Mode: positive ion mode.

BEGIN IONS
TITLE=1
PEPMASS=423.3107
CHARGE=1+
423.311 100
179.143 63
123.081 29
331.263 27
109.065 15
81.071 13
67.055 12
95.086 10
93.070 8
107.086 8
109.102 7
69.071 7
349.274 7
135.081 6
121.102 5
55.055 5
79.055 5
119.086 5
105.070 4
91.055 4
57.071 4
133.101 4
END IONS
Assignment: Ion C25H43O5+, likely [M+H]+ of C25H42O5; structure open. Estimated probability 0.83. Energy setting: 27.5.
Ranked candidates for C25H42O5 [M+H]+: CCCCCc1oc(C=CCCCCCCCCC(=O)OCC(O)CO)c(C)c1C (in silico) (0.16); none of these (0.84)
Peaks: 55.055 = C4H7+; 57.071 = C4H9+; 67.055 = C5H7+; 69.071 = C5H9+; 79.055 = C6H7+; 81.071 = C6H9+; 91.055 = C7H7+; 93.070 = C7H9+; 95.086 = C7H11+; 105.070 = C8H9+; 107.086 = C8H11+; 109.065 = C7H9O+; 109.102 = C8H13+; 119.086 = C9H11+; 121.102 = C9H13+; 123.081 = C8H11O+; 133.101 = C10H13+; 135.081 = C9H11O+; 179.143 = C12H19O+; 331.263 = C22H35O2+ (loss of C3H8O3); 349.274 = C22H37O3+ (loss of C3H6O2); 423.311 = precursor

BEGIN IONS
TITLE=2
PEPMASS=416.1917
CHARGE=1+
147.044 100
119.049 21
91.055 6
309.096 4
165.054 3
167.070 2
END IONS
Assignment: Ion C19H30NO9+, likely [M+NH4]+ of C19H26O9; structure open. Estimated probability 0.99. Energy setting: 27.5.
Peaks: 91.055 = C7H7+; 119.049 = C8H7O+; 147.044 = C9H7O2+

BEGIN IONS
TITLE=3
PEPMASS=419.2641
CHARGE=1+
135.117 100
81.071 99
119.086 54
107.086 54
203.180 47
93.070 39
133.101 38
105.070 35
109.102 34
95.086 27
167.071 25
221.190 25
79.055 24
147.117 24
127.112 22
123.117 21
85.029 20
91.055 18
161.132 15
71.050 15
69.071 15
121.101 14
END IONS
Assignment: Ion C21H39O8+, likely [M+H]+ of C21H38O8; structure open. Estimated probability 0.93. Energy setting: 27.5.
Peaks: 69.071 = C5H9+; 71.050 = C4H7O+; 79.055 = C6H7+; 81.071 = C6H9+; 85.029 = C4H5O2+; 91.055 = C7H7+; 93.070 = C7H9+; 95.086 = C7H11+; 105.070 = C8H9+; 107.086 = C8H11+; 109.102 = C8H13+; 119.086 = C9H11+; 121.101 = C9H13+; 123.117 = C9H15+; 127.112 = C8H15O+; 133.101 = C10H13+; 135.117 = C10H15+; 147.117 = C11H15+; 161.132 = C12H17+; 167.071 = C9H11O3+; 203.180 = C15H23+; 221.190 = C15H25O+

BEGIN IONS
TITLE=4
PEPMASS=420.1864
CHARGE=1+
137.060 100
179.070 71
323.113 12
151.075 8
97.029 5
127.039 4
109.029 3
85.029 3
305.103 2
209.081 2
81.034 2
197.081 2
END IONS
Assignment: Ion C18H30NO10+, likely [M+NH4]+ of C18H26O10; structure open. Estimated probability 0.85. Energy setting: 27.5.
Peaks: 97.029 = C5H5O2+; 137.060 = C8H9O2+; 151.075 = C9H11O2+; 179.070 = C10H11O3+; 323.113 = C16H19O7+ (loss of C2H11NO3)

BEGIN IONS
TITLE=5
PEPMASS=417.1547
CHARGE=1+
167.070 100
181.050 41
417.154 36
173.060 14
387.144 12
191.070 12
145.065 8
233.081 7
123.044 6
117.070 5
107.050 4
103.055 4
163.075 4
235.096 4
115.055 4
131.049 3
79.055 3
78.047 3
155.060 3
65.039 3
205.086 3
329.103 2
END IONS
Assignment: Composition C22H25O8+; not identified further. Estimated probability 0.99. Energy setting: 27.5.
Peaks: 107.050 = C7H7O+; 117.070 = C9H9+; 123.044 = C7H7O2+; 145.065 = C10H9O+; 167.070 = C9H11O3+; 173.060 = C11H9O2+; 181.050 = C9H9O4+; 191.070 = C11H11O3+; 233.081 = C13H13O4+; 387.144 = C21H23O7+ (loss of CH2O); 417.154 = precursor

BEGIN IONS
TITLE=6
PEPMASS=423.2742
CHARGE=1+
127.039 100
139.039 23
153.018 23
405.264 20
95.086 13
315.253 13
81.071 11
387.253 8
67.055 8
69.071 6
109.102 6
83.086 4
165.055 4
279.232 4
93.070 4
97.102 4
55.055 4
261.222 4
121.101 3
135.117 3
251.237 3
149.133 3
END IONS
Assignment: Composition C24H39O6+; not identified further. Estimated probability 1.00. Energy setting: 27.5.
Peaks: 67.055 = C5H7+; 69.071 = C5H9+; 81.071 = C6H9+; 83.086 = C6H11+; 93.070 = C7H9+; 95.086 = C7H11+; 97.102 = C7H13+; 109.102 = C8H13+; 127.039 = C6H7O3+; 139.039 = C7H7O3+; 153.018 = C7H5O4+; 165.055 = C9H9O3+; 279.232 = C18H31O2+; 315.253 = C18H35O4+; 387.253 = C24H35O4+ (loss of 2 H2O); 405.264 = C24H37O5+ (loss of H2O)

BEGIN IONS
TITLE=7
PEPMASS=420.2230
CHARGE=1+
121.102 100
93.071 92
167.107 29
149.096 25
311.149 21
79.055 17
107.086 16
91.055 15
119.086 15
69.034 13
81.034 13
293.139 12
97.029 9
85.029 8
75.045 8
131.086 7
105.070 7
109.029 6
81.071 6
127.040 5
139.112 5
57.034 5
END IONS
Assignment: Ion C19H34NO9+, likely [M+NH4]+ of C19H30O9; structure open. Estimated probability 0.99. Energy setting: 27.5.
Peaks: 57.034 = C3H5O+; 69.034 = C4H5O+; 75.045 = C3H7O2+; 79.055 = C6H7+; 81.034 = C5H5O+; 81.071 = C6H9+; 85.029 = C4H5O2+; 91.055 = C7H7+; 93.071 = C7H9+; 97.029 = C5H5O2+; 105.070 = C8H9+; 107.086 = C8H11+; 109.029 = C6H5O2+; 119.086 = C9H11+; 121.102 = C9H13+; 127.040 = C6H7O3+; 131.086 = C10H11+; 139.112 = C9H15O+; 149.096 = C10H13O+; 167.107 = C10H15O2+; 293.139 = C16H21O5+; 311.149 = C16H23O6+

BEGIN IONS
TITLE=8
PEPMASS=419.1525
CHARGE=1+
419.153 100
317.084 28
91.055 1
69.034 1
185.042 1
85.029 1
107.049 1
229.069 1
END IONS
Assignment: Ion C16H28NaO11+, likely [M+Na]+ of C16H28O11; structure open. Class: Fatty Acyls. Estimated probability 0.96. Energy setting: 27.5.
Ranked candidates for C16H28O11 [M+Na]+: CCC(C)C(=O)OC1OC(COC2OCC(O)C(O)C2O)C(O)C(O)C1O (0.14); 1-(3-Methylbutanoyl)-6-apiosylglucose, CC(C)CC(=O)OC1OC(COC2OCC(O)(CO)C2O)C(O)C(O)C1O (0.06); none of these (0.80)
Peaks: 317.084 = C11H18NaO9+; 419.153 = precursor

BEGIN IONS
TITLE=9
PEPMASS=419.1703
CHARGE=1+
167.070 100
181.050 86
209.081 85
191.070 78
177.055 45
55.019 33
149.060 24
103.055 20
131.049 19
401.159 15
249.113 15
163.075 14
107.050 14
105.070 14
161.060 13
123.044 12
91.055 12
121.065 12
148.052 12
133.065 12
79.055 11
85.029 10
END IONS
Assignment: Composition C22H27O8+; not identified further. Estimated probability 1.00. Energy setting: 27.5.
Ranked candidates: syringaresinol, COc1cc(C2OCC3C(c4cc(OC)c(O)c(OC)c4)OCC23)cc(OC)c1O as [M+H]+ (0.14); COc1cc(C(O)C(CO)Oc2c(OC)cc(C=CCO)cc2OC)cc(OC)c1O as [M+H-H2O]+ (0.04); COc1cc(C2OC(c3cc(OC)c(O)c(OC)c3)C(CO)C2CO)cc(OC)c1O as [M+H-H2O]+ (0.04); none of these (0.78)
Peaks: 55.019 = C3H3O+; 79.055 = C6H7+; 85.029 = C4H5O2+; 91.055 = C7H7+; 103.055 = C8H7+; 105.070 = C8H9+; 107.050 = C7H7O+; 121.065 = C8H9O+; 123.044 = C7H7O2+; 131.049 = C9H7O+; 133.065 = C9H9O+; 148.052 = C9H8O2+•; 149.060 = C9H9O2+; 161.060 = C10H9O2+; 163.075 = C10H11O2+; 167.070 = C9H11O3+; 177.055 = C10H9O3+; 181.050 = C9H9O4+; 191.070 = C11H11O3+; 209.081 = C11H13O4+; 249.113 = C14H17O4+; 401.159 = C22H25O7+ (loss of H2O)

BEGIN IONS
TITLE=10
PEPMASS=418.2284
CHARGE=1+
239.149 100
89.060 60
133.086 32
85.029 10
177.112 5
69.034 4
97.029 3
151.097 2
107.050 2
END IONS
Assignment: Ion C16H36NO11+, likely [M+NH4]+ of C16H32O11; structure open. Class: Organooxygen compounds. Estimated probability 0.99. Energy setting: 27.5.
Ranked candidates for C16H32O11 [M+NH4]+: OCCOCCOCCOCCOCCOC1OC(CO)C(O)C(O)C1O (in silico) (0.20); none of these (0.80)
Peaks: 85.029 = C4H5O2+; 89.060 = C4H9O2+; 133.086 = C6H13O3+; 177.112 = C8H17O4+; 239.149 = C10H23O6+

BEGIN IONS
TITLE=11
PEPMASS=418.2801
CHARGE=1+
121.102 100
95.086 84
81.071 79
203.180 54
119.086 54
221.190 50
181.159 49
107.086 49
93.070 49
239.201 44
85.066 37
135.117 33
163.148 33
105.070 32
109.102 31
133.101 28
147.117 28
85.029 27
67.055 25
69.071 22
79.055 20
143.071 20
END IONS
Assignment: Ion C21H40NO7+, likely [M+NH4]+ of C21H36O7; structure open. Class: Prenol lipids. Estimated probability 0.94. Energy setting: 27.5.
Peaks: 67.055 = C5H7+; 69.071 = C5H9+; 79.055 = C6H7+; 81.071 = C6H9+; 85.029 = C4H5O2+; 85.066 = C5H9O+; 93.070 = C7H9+; 95.086 = C7H11+; 105.070 = C8H9+; 107.086 = C8H11+; 109.102 = C8H13+; 119.086 = C9H11+; 121.102 = C9H13+; 133.101 = C10H13+; 135.117 = C10H15+; 143.071 = C7H11O3+; 147.117 = C11H15+; 163.148 = C12H19+; 181.159 = C12H21O+; 203.180 = C15H23+; 221.190 = C15H25O+; 239.201 = C15H27O2+

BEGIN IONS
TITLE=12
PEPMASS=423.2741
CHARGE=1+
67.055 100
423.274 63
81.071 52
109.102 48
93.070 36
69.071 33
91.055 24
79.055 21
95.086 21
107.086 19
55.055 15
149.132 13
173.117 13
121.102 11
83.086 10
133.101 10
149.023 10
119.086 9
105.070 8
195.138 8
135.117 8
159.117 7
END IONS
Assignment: Composition C24H39O6+; not identified further. Estimated probability 0.99. Energy setting: 27.5.
Peaks: 55.055 = C4H7+; 67.055 = C5H7+; 69.071 = C5H9+; 79.055 = C6H7+; 81.071 = C6H9+; 83.086 = C6H11+; 91.055 = C7H7+; 93.070 = C7H9+; 95.086 = C7H11+; 105.070 = C8H9+; 107.086 = C8H11+; 109.102 = C8H13+; 119.086 = C9H11+; 121.102 = C9H13+; 133.101 = C10H13+; 135.117 = C10H15+; 149.023 = C8H5O3+; 149.132 = C11H17+; 159.117 = C12H15+; 173.117 = C9H17O3+; 195.138 = C12H19O2+; 423.274 = precursor

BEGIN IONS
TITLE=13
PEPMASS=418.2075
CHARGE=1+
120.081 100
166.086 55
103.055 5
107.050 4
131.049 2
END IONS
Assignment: Formula only (level 4): ion C19H32NO9+; adduct uncertain. Energy setting: 27.5.
Peaks: 103.055 = C8H7+; 166.086 = C9H12NO2+

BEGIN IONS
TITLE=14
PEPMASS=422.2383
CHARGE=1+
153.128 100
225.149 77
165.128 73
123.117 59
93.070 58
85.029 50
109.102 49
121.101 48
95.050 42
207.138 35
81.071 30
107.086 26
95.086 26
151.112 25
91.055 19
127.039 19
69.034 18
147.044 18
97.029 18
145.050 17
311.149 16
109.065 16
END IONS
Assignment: Ion C19H36NO9+, likely [M+NH4]+ of C19H32O9; structure open. Estimated probability 0.99. Energy setting: 27.5.
Peaks: 69.034 = C4H5O+; 81.071 = C6H9+; 85.029 = C4H5O2+; 91.055 = C7H7+; 93.070 = C7H9+; 95.050 = C6H7O+; 95.086 = C7H11+; 97.029 = C5H5O2+; 107.086 = C8H11+; 109.065 = C7H9O+; 109.102 = C8H13+; 121.101 = C9H13+; 123.117 = C9H15+; 127.039 = C6H7O3+; 145.050 = C6H9O4+; 147.044 = C9H7O2+; 151.112 = C10H15O+; 153.128 = C10H17O+; 165.128 = C11H17O+; 207.138 = C13H19O2+; 225.149 = C13H21O3+; 311.149 = C16H23O6+

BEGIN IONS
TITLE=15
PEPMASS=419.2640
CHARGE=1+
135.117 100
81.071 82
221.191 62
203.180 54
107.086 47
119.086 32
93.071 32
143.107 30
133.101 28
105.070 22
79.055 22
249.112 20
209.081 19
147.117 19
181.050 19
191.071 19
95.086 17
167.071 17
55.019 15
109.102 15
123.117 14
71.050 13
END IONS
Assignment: Ion C21H39O8+, likely [M+H]+ of C21H38O8; structure open. Estimated probability 0.93. Energy setting: 27.5.
Peaks: 55.019 = C3H3O+; 71.050 = C4H7O+; 79.055 = C6H7+; 81.071 = C6H9+; 93.071 = C7H9+; 95.086 = C7H11+; 105.070 = C8H9+; 107.086 = C8H11+; 109.102 = C8H13+; 119.086 = C9H11+; 123.117 = C9H15+; 133.101 = C10H13+; 135.117 = C10H15+; 143.107 = C8H15O2+; 147.117 = C11H15+; 167.071 = C9H11O3+; 181.050 = C9H9O4+; 191.071 = C11H11O3+; 203.180 = C15H23+; 209.081 = C11H13O4+; 221.191 = C15H25O+

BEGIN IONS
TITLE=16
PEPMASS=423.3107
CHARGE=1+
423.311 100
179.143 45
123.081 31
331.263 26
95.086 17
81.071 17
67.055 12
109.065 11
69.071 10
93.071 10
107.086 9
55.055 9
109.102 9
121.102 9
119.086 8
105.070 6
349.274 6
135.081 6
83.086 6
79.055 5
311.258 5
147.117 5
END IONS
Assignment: Ion C25H43O5+, likely [M+H]+ of C25H42O5; structure open. Estimated probability 0.82. Energy setting: 27.5.
Ranked candidates for C25H42O5 [M+H]+: CCCCCc1oc(C=CCCCCCCCCC(=O)OCC(O)CO)c(C)c1C (in silico) (0.16); none of these (0.84)
Peaks: 55.055 = C4H7+; 67.055 = C5H7+; 69.071 = C5H9+; 79.055 = C6H7+; 81.071 = C6H9+; 83.086 = C6H11+; 93.071 = C7H9+; 95.086 = C7H11+; 105.070 = C8H9+; 107.086 = C8H11+; 109.065 = C7H9O+; 109.102 = C8H13+; 119.086 = C9H11+; 121.102 = C9H13+; 123.081 = C8H11O+; 135.081 = C9H11O+; 147.117 = C11H15+; 179.143 = C12H19O+; 311.258 = C19H35O3+; 331.263 = C22H35O2+ (loss of C3H8O3); 349.274 = C22H37O3+ (loss of C3H6O2); 423.311 = precursor

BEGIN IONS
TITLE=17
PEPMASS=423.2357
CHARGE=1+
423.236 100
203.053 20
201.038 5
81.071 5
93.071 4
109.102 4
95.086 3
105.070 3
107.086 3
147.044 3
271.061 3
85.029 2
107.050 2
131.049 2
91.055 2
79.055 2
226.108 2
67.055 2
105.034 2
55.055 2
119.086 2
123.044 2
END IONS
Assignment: Ion C21H36NaO7+, likely [M+Na]+ of C21H36O7; structure open. Estimated probability 1.00. Energy setting: 27.5.
Peaks: 55.055 = C4H7+; 67.055 = C5H7+; 79.055 = C6H7+; 81.071 = C6H9+; 85.029 = C4H5O2+; 91.055 = C7H7+; 93.071 = C7H9+; 95.086 = C7H11+; 105.034 = C7H5O+; 105.070 = C8H9+; 107.050 = C7H7O+; 107.086 = C8H11+; 109.102 = C8H13+; 119.086 = C9H11+; 123.044 = C7H7O2+; 131.049 = C9H7O+; 147.044 = C9H7O2+; 201.038 = C6H10NaO6+; 203.053 = C6H12NaO6+; 423.236 = precursor

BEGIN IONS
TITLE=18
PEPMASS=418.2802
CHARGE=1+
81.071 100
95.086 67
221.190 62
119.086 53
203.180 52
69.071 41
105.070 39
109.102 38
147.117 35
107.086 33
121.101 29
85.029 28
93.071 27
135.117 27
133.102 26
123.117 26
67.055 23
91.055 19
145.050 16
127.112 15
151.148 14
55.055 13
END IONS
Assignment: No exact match. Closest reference: 2-[(2E)-4-hydroxy-3,7-dimethylocta-2,6-dienoxy]-6-(hydroxymethyl)oxane-3,4,5-triol, CC(C)=CCC(O)C(C)=CCOC1OC(CO)C(O)C(O)C1O ([M+NH4]+ 350.2173), shifted by +68.0626 (+C5H8). Formula C21H36O7, [M+NH4]+. The link is tentative. Energy setting: 27.5.
Peaks: 55.055 = C4H7+; 67.055 = C5H7+; 69.071 = C5H9+; 81.071 = C6H9+; 85.029 = C4H5O2+; 91.055 = C7H7+; 93.071 = C7H9+; 95.086 = C7H11+; 105.070 = C8H9+; 107.086 = C8H11+; 109.102 = C8H13+; 119.086 = C9H11+; 121.101 = C9H13+; 123.117 = C9H15+; 127.112 = C8H15O+; 133.102 = C10H13+; 135.117 = C10H15+; 145.050 = C6H9O4+; 147.117 = C11H15+; 203.180 = C15H23+; 221.190 = C15H25O+

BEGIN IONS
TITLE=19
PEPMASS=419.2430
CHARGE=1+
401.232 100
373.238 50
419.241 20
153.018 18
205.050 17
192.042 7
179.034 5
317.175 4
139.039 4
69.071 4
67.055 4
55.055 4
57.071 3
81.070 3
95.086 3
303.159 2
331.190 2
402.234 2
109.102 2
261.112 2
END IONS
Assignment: Ion C24H35O6+, likely [M+H]+ of C24H34O6; structure open. Class: Benzopyrans. Estimated probability 1.00. Energy setting: 27.5.
Ranked candidates for C24H34O6 [M+H]+: O=C(O)CCCCCCCCCCCCCCc1cc(=O)c2c(O)cc(O)cc2o1 (in silico) (0.22); none of these (0.78)
Peaks: 139.039 = C7H7O3+; 153.018 = C7H5O4+; 179.034 = C9H7O4+; 205.050 = C11H9O4+; 317.175 = C19H25O4+; 373.238 = C23H33O4+ (loss of CH2O2); 401.232 = C24H33O5+ (loss of H2O); 419.241 = precursor

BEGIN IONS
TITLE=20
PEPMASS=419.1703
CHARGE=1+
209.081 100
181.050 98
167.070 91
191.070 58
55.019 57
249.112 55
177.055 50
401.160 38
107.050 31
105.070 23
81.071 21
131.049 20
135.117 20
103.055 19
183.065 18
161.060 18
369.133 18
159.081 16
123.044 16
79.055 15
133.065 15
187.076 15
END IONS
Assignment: Composition C22H27O8+; not identified further. Estimated probability 1.00. Energy setting: 27.5.
Ranked candidates: syringaresinol, COc1cc(C2OCC3C(c4cc(OC)c(O)c(OC)c4)OCC23)cc(OC)c1O as [M+H]+ (0.14); COc1cc(C(O)C(CO)Oc2c(OC)cc(C=CCO)cc2OC)cc(OC)c1O as [M+H-H2O]+ (0.04); COc1cc(C2OC(c3cc(OC)c(O)c(OC)c3)C(CO)C2CO)cc(OC)c1O as [M+H-H2O]+ (0.04); none of these (0.78)
Peaks: 55.019 = C3H3O+; 79.055 = C6H7+; 81.071 = C6H9+; 103.055 = C8H7+; 105.070 = C8H9+; 107.050 = C7H7O+; 123.044 = C7H7O2+; 131.049 = C9H7O+; 133.065 = C9H9O+; 135.117 = C10H15+; 159.081 = C11H11O+; 161.060 = C10H9O2+; 167.070 = C9H11O3+; 177.055 = C10H9O3+; 181.050 = C9H9O4+; 183.065 = C9H11O4+; 187.076 = C12H11O2+; 191.070 = C11H11O3+; 209.081 = C11H13O4+; 249.112 = C14H17O4+; 369.133 = C21H21O6+ (loss of CH6O2); 401.160 = C22H25O7+ (loss of H2O)

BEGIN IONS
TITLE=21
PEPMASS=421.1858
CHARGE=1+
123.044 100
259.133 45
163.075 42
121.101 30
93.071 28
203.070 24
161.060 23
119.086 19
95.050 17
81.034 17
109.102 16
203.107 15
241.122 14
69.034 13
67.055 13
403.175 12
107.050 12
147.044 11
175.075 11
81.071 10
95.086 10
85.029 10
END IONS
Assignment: Composition C22H29O8+; not identified further. Estimated probability 1.00. Energy setting: 27.5.
Peaks: 67.055 = C5H7+; 69.034 = C4H5O+; 81.034 = C5H5O+; 81.071 = C6H9+; 85.029 = C4H5O2+; 93.071 = C7H9+; 95.050 = C6H7O+; 95.086 = C7H11+; 107.050 = C7H7O+; 109.102 = C8H13+; 119.086 = C9H11+; 121.101 = C9H13+; 123.044 = C7H7O2+; 147.044 = C9H7O2+; 161.060 = C10H9O2+; 163.075 = C10H11O2+; 175.075 = C11H11O2+; 203.070 = C12H11O3+; 203.107 = C13H15O2+; 241.122 = C16H17O2+; 259.133 = C16H19O3+; 403.175 = C22H27O7+ (loss of H2O)

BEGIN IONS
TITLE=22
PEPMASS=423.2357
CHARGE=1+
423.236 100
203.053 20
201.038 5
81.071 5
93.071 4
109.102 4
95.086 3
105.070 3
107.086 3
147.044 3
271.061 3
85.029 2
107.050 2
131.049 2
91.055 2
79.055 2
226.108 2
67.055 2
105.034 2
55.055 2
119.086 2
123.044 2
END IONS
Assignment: Ion C21H36NaO7+, likely [M+Na]+ of C21H36O7; structure open. Estimated probability 1.00. Energy setting: 27.5.
Peaks: 55.055 = C4H7+; 67.055 = C5H7+; 79.055 = C6H7+; 81.071 = C6H9+; 85.029 = C4H5O2+; 91.055 = C7H7+; 93.071 = C7H9+; 95.086 = C7H11+; 105.034 = C7H5O+; 105.070 = C8H9+; 107.050 = C7H7O+; 107.086 = C8H11+; 109.102 = C8H13+; 119.086 = C9H11+; 123.044 = C7H7O2+; 131.049 = C9H7O+; 147.044 = C9H7O2+; 201.038 = C6H10NaO6+; 203.053 = C6H12NaO6+; 423.236 = precursor

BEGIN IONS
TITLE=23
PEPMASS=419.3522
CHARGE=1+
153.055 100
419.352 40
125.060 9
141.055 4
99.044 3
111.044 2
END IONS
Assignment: Ion C27H47O3+, likely [M+H]+ of C27H46O3; structure open. Estimated probability 0.91. Energy setting: 27.5.
Ranked candidates for C27H46O3 [M+H]+: CCCCCCCCCCCCCCCCCCCCC1=CC(=O)C=C(OC)C1=O (in silico) (0.08); COc1c(O)cc(O)cc1CCC(C)CCCC(C)CCCC(C)CCC=C(C)C (0.04); none of these (0.88)
Peaks: 125.060 = C7H9O2+; 141.055 = C7H9O3+; 153.055 = C8H9O3+; 419.352 = precursor

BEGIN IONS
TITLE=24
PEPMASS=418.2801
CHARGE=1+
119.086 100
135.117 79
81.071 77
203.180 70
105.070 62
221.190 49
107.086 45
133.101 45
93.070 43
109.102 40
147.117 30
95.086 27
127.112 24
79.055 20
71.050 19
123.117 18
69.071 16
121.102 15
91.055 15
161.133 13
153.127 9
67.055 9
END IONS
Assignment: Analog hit: 2-[(2E)-4-hydroxy-3,7-dimethylocta-2,6-dienoxy]-6-(hydroxymethyl)oxane-3,4,5-triol | CC(C)=CCC(O)C(C)=CCOC1OC(CO)C(O)C(O)C1O | [M+NH4]+ | delta +68.0626 | +C5H8. Formula C21H36O7, [M+NH4]+. The link is tentative. Energy setting: 27.5.
Peaks: 67.055 = C5H7+; 69.071 = C5H9+; 71.050 = C4H7O+; 79.055 = C6H7+; 81.071 = C6H9+; 91.055 = C7H7+; 93.070 = C7H9+; 95.086 = C7H11+; 105.070 = C8H9+; 107.086 = C8H11+; 109.102 = C8H13+; 119.086 = C9H11+; 121.102 = C9H13+; 123.117 = C9H15+; 127.112 = C8H15O+; 133.101 = C10H13+; 135.117 = C10H15+; 147.117 = C11H15+; 153.127 = C10H17O+; 161.133 = C12H17+; 203.180 = C15H23+; 221.190 = C15H25O+

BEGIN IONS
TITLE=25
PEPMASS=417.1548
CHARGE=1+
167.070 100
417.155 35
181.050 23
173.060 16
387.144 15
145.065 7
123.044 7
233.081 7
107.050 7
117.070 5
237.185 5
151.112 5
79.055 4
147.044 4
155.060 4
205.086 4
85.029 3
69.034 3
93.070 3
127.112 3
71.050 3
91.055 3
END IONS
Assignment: Composition C22H25O8+; not identified further. Estimated probability 0.99. Energy setting: 27.5.
Ranked candidates for C22H26O9 [M+H-H2O]+: Ciwujiatone, COc1cc(C(=O)C2COC(c3cc(OC)c(O)c(OC)c3)C2CO)cc(OC)c1O (0.34); none of these (0.66)
Peaks: 107.050 = C7H7O+; 117.070 = C9H9+; 123.044 = C7H7O2+; 145.065 = C10H9O+; 151.112 = C10H15O+; 167.070 = C9H11O3+; 173.060 = C11H9O2+; 181.050 = C9H9O4+; 233.081 = C13H13O4+; 387.144 = C21H23O7+ (loss of CH2O); 417.155 = precursor

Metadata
Organism listed for the study: Salix chienii
Acquired on: Q Exactive
Study: Reference metabolome of Salix chienii, several tissues, redundant spectra removed
